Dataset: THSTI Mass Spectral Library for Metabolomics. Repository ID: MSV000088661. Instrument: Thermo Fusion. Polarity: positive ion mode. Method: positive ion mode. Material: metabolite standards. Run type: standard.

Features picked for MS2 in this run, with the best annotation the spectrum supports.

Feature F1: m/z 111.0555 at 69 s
mass_to_charge 81.045 | i 193 | assignment C4H5N2+
mass_to_charge 82.052 | i 999
mass_to_charge 83.060 | i 577 | assignment C4H7N2+
mass_to_charge 111.055 | i 802 | assignment C5H7N2O+ (precursor)
Annotation: Ion C5H7N2O+, likely [M+H]+ of C5H6N2O; structure open. (p = 1.00).
Ranked candidates for C5H6N2O [M+H]+: Imidazole-4-acetaldehyde, O=CCc1c[nH]cn1: 54%; other: 46%

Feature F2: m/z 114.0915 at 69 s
mass_to_charge 63.086 | i 17
mass_to_charge 69.070 | i 38 | assignment C5H9+
mass_to_charge 79.054 | i 126 | assignment C6H7+
mass_to_charge 82.948 | i 21
mass_to_charge 86.071 | i 35
mass_to_charge 86.096 | i 21 | assignment C5H12N+
mass_to_charge 96.081 | i 79 | assignment C6H10N+
mass_to_charge 97.065 | i 21 | assignment C6H9O+
mass_to_charge 114.091 | i 999 | assignment C6H12NO+ (precursor)
Annotation: Composition C6H12NO+; not identified further. (p = 1.00)

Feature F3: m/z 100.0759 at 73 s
mass_to_charge 67.042 | i 126
mass_to_charge 80.049 | i 251
mass_to_charge 82.065 | i 999 | assignment C5H8N+
mass_to_charge 100.076 | i 710 | assignment C5H10NO+ (precursor)
Annotation: Composition C5H10NO+; not identified further. (p = 1.00).
Ranked candidates for C5H9NO [M+H]+: 2,3,4,5-tetrahydropyridin-3-ol, OC1CCC=NC1: 14%; 2-(prop-2-ynylamino)ethanol, C#CCNCCO: 5%; 3,4-dihydro-2H-pyrrol-2-ylmethanol, OCC1CCC=N1: 3%; other: 78%

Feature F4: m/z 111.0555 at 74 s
mass_to_charge 81.045 | i 204 | assignment C4H5N2+
mass_to_charge 82.052 | i 999
mass_to_charge 83.060 | i 583 | assignment C4H7N2+
mass_to_charge 111.055 | i 824 | assignment C5H7N2O+ (precursor)
Annotation: Ion C5H7N2O+, likely [M+H]+ of C5H6N2O; structure open. (p = 1.00).
Ranked candidates for C5H6N2O [M+H]+: Imidazole-4-acetaldehyde, O=CCc1c[nH]cn1: 54%; other: 46%

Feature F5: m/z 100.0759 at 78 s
mass_to_charge 67.042 | i 133
mass_to_charge 80.049 | i 238
mass_to_charge 82.065 | i 999 | assignment C5H8N+
mass_to_charge 100.076 | i 688 | assignment C5H10NO+ (precursor)
Annotation: Composition C5H10NO+; not identified further. (p = 1.00).
Ranked candidates for C5H9NO [M+H]+: 2,3,4,5-tetrahydropyridin-3-ol, OC1CCC=NC1: 14%; 2-(prop-2-ynylamino)ethanol, C#CCNCCO: 5%; 3,4-dihydro-2H-pyrrol-2-ylmethanol, OCC1CCC=N1: 3%; other: 78%

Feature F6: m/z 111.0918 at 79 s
mass_to_charge 81.045 | i 188 | assignment C4H5N2+
mass_to_charge 82.052 | i 999
mass_to_charge 83.060 | i 594 | assignment C4H7N2+
mass_to_charge 111.092 | i 71 | assignment C6H11N2+ (precursor)
Annotation: Composition C6H11N2+; not identified further. (p = 1.00)

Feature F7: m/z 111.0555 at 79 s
mass_to_charge 81.045 | i 184 | assignment C4H5N2+
mass_to_charge 82.052 | i 999
mass_to_charge 83.060 | i 547 | assignment C4H7N2+
mass_to_charge 111.055 | i 768 | assignment C5H7N2O+ (precursor)
Annotation: Ion C5H7N2O+, likely [M+H]+ of C5H6N2O; structure open. (p = 1.00).
Ranked candidates for C5H6N2O [M+H]+: Imidazole-4-acetaldehyde, O=CCc1c[nH]cn1: 54%; other: 46%

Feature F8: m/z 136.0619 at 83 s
mass_to_charge 54.993 | i 41
mass_to_charge 92.024 | i 52 | assignment C4H2N3+
mass_to_charge 94.040 | i 79 | assignment C4H4N3+
mass_to_charge 98.054 | i 38
mass_to_charge 119.035 | i 253 | assignment C5H3N4+
mass_to_charge 136.062 | i 999 | assignment C5H6N5+ (precursor)
Annotation: Composition C5H6N5+; not identified further. (p = 1.00)

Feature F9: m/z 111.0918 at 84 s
mass_to_charge 81.045 | i 196 | assignment C4H5N2+
mass_to_charge 82.052 | i 999
mass_to_charge 83.060 | i 602 | assignment C4H7N2+
mass_to_charge 111.092 | i 68 | assignment C6H11N2+ (precursor)
Annotation: Composition C6H11N2+; not identified further. (p = 1.00)

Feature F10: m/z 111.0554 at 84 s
mass_to_charge 81.045 | i 182 | assignment C4H5N2+
mass_to_charge 82.052 | i 999
mass_to_charge 83.060 | i 573 | assignment C4H7N2+
mass_to_charge 111.055 | i 773 | assignment C5H7N2O+ (precursor)
Annotation: Ion C5H7N2O+, likely [M+H]+ of C5H6N2O; structure open. (p = 1.00).
Ranked candidates for C5H6N2O [M+H]+: Imidazole-4-acetaldehyde, O=CCc1c[nH]cn1: 54%; other: 46%

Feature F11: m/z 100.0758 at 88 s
mass_to_charge 67.042 | i 68
mass_to_charge 80.049 | i 234
mass_to_charge 82.065 | i 999 | assignment C5H8N+
mass_to_charge 100.076 | i 590 | assignment C5H10NO+ (precursor)
Annotation: Composition C5H10NO+; not identified further. (p = 1.00).
Ranked candidates for C5H9NO [M+H]+: 2,3,4,5-tetrahydropyridin-3-ol, OC1CCC=NC1: 14%; 2-(prop-2-ynylamino)ethanol, C#CCNCCO: 5%; 3,4-dihydro-2H-pyrrol-2-ylmethanol, OCC1CCC=N1: 3%; other: 78%

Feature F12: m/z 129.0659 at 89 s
mass_to_charge 70.029 | i 80 | assignment C3H4NO+
mass_to_charge 81.045 | i 48 | assignment C4H5N2+
mass_to_charge 82.053 | i 612
mass_to_charge 83.060 | i 505 | assignment C4H7N2+
mass_to_charge 87.055 | i 386 | assignment C3H7N2O+
mass_to_charge 88.076 | i 47
mass_to_charge 111.055 | i 999 | assignment C5H7N2O+
Annotation: Ion C5H9N2O2+, likely [M+H]+ of C5H8N2O2; structure open. (p = 0.98).
Ranked candidates for C5H8N2O2 [M+H]+: 2-(1H-imidazol-5-yl)ethane-1,1-diol, OC(O)Cc1cnc[nH]1: 48%; 1-(1H-imidazol-5-yl)ethane-1,2-diol, OCC(O)c1cnc[nH]1: 16%; [4-(hydroxymethyl)-1H-imidazol-5-yl]methanol, OCc1nc[nH]c1CO: 4%; other: 32%

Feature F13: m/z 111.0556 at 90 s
mass_to_charge 81.045 | i 188 | assignment C4H5N2+
mass_to_charge 82.052 | i 999
mass_to_charge 83.060 | i 555 | assignment C4H7N2+
mass_to_charge 111.055 | i 785 | assignment C5H7N2O+ (precursor)
Annotation: Ion C5H7N2O+, likely [M+H]+ of C5H6N2O; structure open. (p = 1.00).
Ranked candidates for C5H6N2O [M+H]+: Imidazole-4-acetaldehyde, O=CCc1c[nH]cn1: 54%; other: 46%

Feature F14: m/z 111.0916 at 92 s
mass_to_charge 81.045 | i 182 | assignment C4H5N2+
mass_to_charge 82.053 | i 999
mass_to_charge 83.060 | i 557 | assignment C4H7N2+
Annotation: Composition C6H11N2+; not identified further. (p = 1.00)

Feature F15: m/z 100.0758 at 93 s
mass_to_charge 67.042 | i 81
mass_to_charge 80.049 | i 243
mass_to_charge 82.065 | i 999 | assignment C5H8N+
mass_to_charge 100.076 | i 592 | assignment C5H10NO+ (precursor)
Annotation: Composition C5H10NO+; not identified further. (p = 1.00).
Ranked candidates for C5H9NO [M+H]+: 2,3,4,5-tetrahydropyridin-3-ol, OC1CCC=NC1: 14%; 2-(prop-2-ynylamino)ethanol, C#CCNCCO: 5%; 3,4-dihydro-2H-pyrrol-2-ylmethanol, OCC1CCC=N1: 3%; other: 78%

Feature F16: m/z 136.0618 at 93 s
mass_to_charge 82.020 | i 17
mass_to_charge 92.024 | i 37 | assignment C4H2N3+
mass_to_charge 93.983 | i 16
mass_to_charge 94.040 | i 47 | assignment C4H4N3+
mass_to_charge 99.989 | i 14
mass_to_charge 114.868 | i 17
mass_to_charge 119.035 | i 235 | assignment C5H3N4+
mass_to_charge 136.061 | i 999 | assignment C5H6N5+ (precursor)
Annotation: Composition C5H6N5+; not identified further. Likely class: Imidazopyrimidines. (p = 1.00)

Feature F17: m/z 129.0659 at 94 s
mass_to_charge 70.029 | i 108 | assignment C3H4NO+
mass_to_charge 81.044 | i 88 | assignment C4H5N2+
mass_to_charge 82.052 | i 670
mass_to_charge 83.060 | i 497 | assignment C4H7N2+
mass_to_charge 87.055 | i 386 | assignment C3H7N2O+
mass_to_charge 111.055 | i 999 | assignment C5H7N2O+
Annotation: Ion C5H9N2O2+, likely [M+H]+ of C5H8N2O2; structure open. (p = 0.92).
Ranked candidates for C5H8N2O2 [M+H]+: 2-(1H-imidazol-5-yl)ethane-1,1-diol, OC(O)Cc1cnc[nH]1: 23%; 2-(1H-imidazol-2-yl)ethane-1,1-diol, OC(O)Cc1ncc[nH]1: 12%; 1-(1H-imidazol-2-yl)ethane-1,2-diol, OCC(O)c1ncc[nH]1: 6%; other: 59%

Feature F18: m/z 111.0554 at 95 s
mass_to_charge 81.045 | i 178 | assignment C4H5N2+
mass_to_charge 82.052 | i 999
mass_to_charge 83.060 | i 563 | assignment C4H7N2+
mass_to_charge 111.055 | i 773 | assignment C5H7N2O+ (precursor)
Annotation: Ion C5H7N2O+, likely [M+H]+ of C5H6N2O; structure open. Likely class: Azoles. (p = 1.00).
Ranked candidates for C5H6N2O [M+H]+: Imidazole-4-acetaldehyde, O=CCc1c[nH]cn1: 54%; other: 46%

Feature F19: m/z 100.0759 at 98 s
mass_to_charge 67.042 | i 66
mass_to_charge 80.049 | i 236
mass_to_charge 82.065 | i 999 | assignment C5H8N+
mass_to_charge 100.076 | i 593 | assignment C5H10NO+ (precursor)
Annotation: Composition C5H10NO+; not identified further. (p = 1.00).
Ranked candidates for C5H9NO [M+H]+: 2,3,4,5-tetrahydropyridin-3-ol, OC1CCC=NC1: 14%; 2-(prop-2-ynylamino)ethanol, C#CCNCCO: 5%; 3,4-dihydro-2H-pyrrol-2-ylmethanol, OCC1CCC=N1: 3%; other: 78%

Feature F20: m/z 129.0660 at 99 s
mass_to_charge 70.029 | i 101 | assignment C3H4NO+
mass_to_charge 81.045 | i 48 | assignment C4H5N2+
mass_to_charge 82.052 | i 592
mass_to_charge 83.060 | i 412 | assignment C4H7N2+
mass_to_charge 87.055 | i 345 | assignment C3H7N2O+
mass_to_charge 111.055 | i 999 | assignment C5H7N2O+
Annotation: Ion C5H9N2O2+, likely [M+H]+ of C5H8N2O2; structure open. (p = 0.98).
Ranked candidates for C5H8N2O2 [M+H]+: 2-(1H-imidazol-5-yl)ethane-1,1-diol, OC(O)Cc1cnc[nH]1: 48%; 1-(1H-imidazol-5-yl)ethane-1,2-diol, OCC(O)c1cnc[nH]1: 16%; [4-(hydroxymethyl)-1H-imidazol-5-yl]methanol, OCc1nc[nH]c1CO: 4%; other: 32%

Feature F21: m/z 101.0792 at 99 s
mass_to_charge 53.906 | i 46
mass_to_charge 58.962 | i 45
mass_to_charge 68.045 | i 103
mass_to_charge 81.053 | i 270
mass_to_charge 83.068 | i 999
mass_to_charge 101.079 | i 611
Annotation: Unassigned.

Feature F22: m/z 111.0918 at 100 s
mass_to_charge 81.045 | i 188 | assignment C4H5N2+
mass_to_charge 82.052 | i 999
mass_to_charge 83.060 | i 574 | assignment C4H7N2+
Annotation: Composition C6H11N2+; not identified further. (p = 1.00)

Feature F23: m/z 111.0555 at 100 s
mass_to_charge 81.045 | i 179 | assignment C4H5N2+
mass_to_charge 82.052 | i 999
mass_to_charge 83.060 | i 563 | assignment C4H7N2+
mass_to_charge 111.055 | i 764 | assignment C5H7N2O+ (precursor)
Annotation: Ion C5H7N2O+, likely [M+H]+ of C5H6N2O; structure open. (p = 1.00).
Ranked candidates for C5H6N2O [M+H]+: Imidazole-4-acetaldehyde, O=CCc1c[nH]cn1: 54%; other: 46%

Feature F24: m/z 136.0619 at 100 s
mass_to_charge 92.024 | i 51 | assignment C4H2N3+
mass_to_charge 94.040 | i 46 | assignment C4H4N3+
mass_to_charge 96.889 | i 16
mass_to_charge 119.035 | i 239 | assignment C5H3N4+
mass_to_charge 136.061 | i 999 | assignment C5H6N5+ (precursor)
Annotation: Composition C5H6N5+; not identified further. (p = 1.00)

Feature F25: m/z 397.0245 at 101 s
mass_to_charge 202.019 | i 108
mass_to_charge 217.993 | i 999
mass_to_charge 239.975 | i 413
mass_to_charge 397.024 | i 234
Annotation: No annotation.

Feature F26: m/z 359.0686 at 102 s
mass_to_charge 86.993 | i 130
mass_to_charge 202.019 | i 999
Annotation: No confident match or formula.

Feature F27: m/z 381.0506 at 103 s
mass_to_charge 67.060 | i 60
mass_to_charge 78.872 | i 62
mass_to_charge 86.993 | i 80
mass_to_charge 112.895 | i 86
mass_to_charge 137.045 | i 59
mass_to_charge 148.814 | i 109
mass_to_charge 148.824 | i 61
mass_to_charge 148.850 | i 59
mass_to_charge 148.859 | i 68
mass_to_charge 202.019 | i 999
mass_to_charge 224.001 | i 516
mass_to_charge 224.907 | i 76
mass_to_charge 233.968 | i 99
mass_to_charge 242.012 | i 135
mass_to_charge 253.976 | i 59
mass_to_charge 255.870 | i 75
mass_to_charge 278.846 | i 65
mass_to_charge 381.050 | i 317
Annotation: No annotation.

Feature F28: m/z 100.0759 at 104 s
mass_to_charge 67.042 | i 67
mass_to_charge 80.049 | i 251
mass_to_charge 82.065 | i 999 | assignment C5H8N+
mass_to_charge 100.076 | i 575 | assignment C5H10NO+ (precursor)
Annotation: Composition C5H10NO+; not identified further. (p = 1.00).
Ranked candidates for C5H9NO [M+H]+: 2,3,4,5-tetrahydropyridin-3-ol, OC1CCC=NC1: 14%; 2-(prop-2-ynylamino)ethanol, C#CCNCCO: 5%; 3,4-dihydro-2H-pyrrol-2-ylmethanol, OCC1CCC=N1: 3%; other: 78%

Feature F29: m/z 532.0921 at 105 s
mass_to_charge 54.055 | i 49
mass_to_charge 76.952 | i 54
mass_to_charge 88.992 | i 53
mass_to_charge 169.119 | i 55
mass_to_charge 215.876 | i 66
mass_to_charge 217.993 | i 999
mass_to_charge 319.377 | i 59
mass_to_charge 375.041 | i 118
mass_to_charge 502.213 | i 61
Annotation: No annotation.
